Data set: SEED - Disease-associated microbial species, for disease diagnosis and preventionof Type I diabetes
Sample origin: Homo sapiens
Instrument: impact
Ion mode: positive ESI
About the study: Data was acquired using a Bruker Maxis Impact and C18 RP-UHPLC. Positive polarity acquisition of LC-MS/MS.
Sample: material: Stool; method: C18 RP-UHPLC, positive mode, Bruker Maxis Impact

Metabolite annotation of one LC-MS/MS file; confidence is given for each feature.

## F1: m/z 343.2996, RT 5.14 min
240.235 = 1000 "C15H30NO+"
163.077 = 135 "C10H11O2+"
241.239 = 131
105.034 = 128 "C7H5O+"
183.176 = 68 "C12H23O+"
95.086 = 32
Interpretation: The ion is C19H39N2O3+.

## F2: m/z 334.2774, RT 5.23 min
334.278 = 1000 "C21H36NO2+ precursor"
149.061 = 557 "C9H9O2+"
105.034 = 171 "C7H5O+"
80.050 = 127 "C5H6N+"
150.064 = 109
165.056 = 100
121.029 = 83 "C7H5O2+"
166.058 = 75
215.025 = 44
122.033 = 40
125.096 = 40 "C8H13O+"
317.212 = 36
95.086 = 32 "C7H11+"
97.103 = 31 "C7H13+"
319.278 = 31
245.072 = 30
106.036 = 25
119.088 = 25
263.087 = 23
195.102 = 23
179.002 = 23
81.070 = 20
Interpretation: The ion is C21H36NO2+.
Ranked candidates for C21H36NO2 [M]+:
  16-pyridin-1-ium-1-ylhexadecanoic acid, O=C(O)CCCCCCCCCCCCCCC[n+]1ccccc1 (0.24)
  none of these (0.76)

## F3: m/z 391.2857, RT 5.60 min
309.259 = 1000 "C23H33+"
145.101 = 653 "C11H13+"
355.263 = 585 "C24H35O2+"
310.262 = 290
337.251 = 286 "C24H33O+"
215.179 = 269 "C16H23+"
149.132 = 243 "C11H17+"
201.163 = 210 "C15H21+"
199.147 = 187 "C15H19+"
213.165 = 171 "C16H21+"
356.271 = 170
147.116 = 169 "C11H15+"
159.117 = 168 "C12H15+"
161.133 = 154 "C12H17+"
133.101 = 142 "C10H13+"
389.234 = 138
107.085 = 132 "C8H11+"
245.153 = 116 "C16H21O2+"
109.101 = 113 "C8H13+"
187.150 = 101 "C14H19+"
95.086 = 97 "C7H11+"
146.104 = 97
Interpretation: Putatively 12-Ketolithocholic acid (C24H38O4, [M+H]+): CC(CCC(=O)O)C1CCC2C3CCC4CC(O)CCC4(C)C3CC(=O)C12C

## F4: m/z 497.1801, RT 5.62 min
497.180 = 1000 "C25H30NaO9+ precursor"
233.079 = 299
381.095 = 292 "C19H18NaO7+"
382.098 = 68
261.110 = 57
234.082 = 48
305.098 = 12 "C14H18NaO6+"
495.291 = 11
157.083 = 11
383.102 = 10
Interpretation: C25H30NaO9+; most likely C25H30O9 as [M+Na]+. No structure assigned. Likely class: Benzene and substituted derivatives.

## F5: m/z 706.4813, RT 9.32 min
706.481 = 1000 "C40H69NO7P+ precursor"
184.076 = 797 "C12H10NO+"
703.546 = 715
704.551 = 296
365.142 = 283
226.954 = 172
87.046 = 88 "C4H7O2+"
702.977 = 74
158.967 = 64
157.125 = 46
366.150 = 41
117.094 = 40
703.396 = 39
362.931 = 39
175.136 = 38
233.177 = 38
390.860 = 34
563.393 = 34
430.848 = 32
703.982 = 29
331.212 = 28
458.851 = 28
Interpretation: [M+H]+ of PC O-32:7, C40H68NO7P (rule-based lipid annotation).
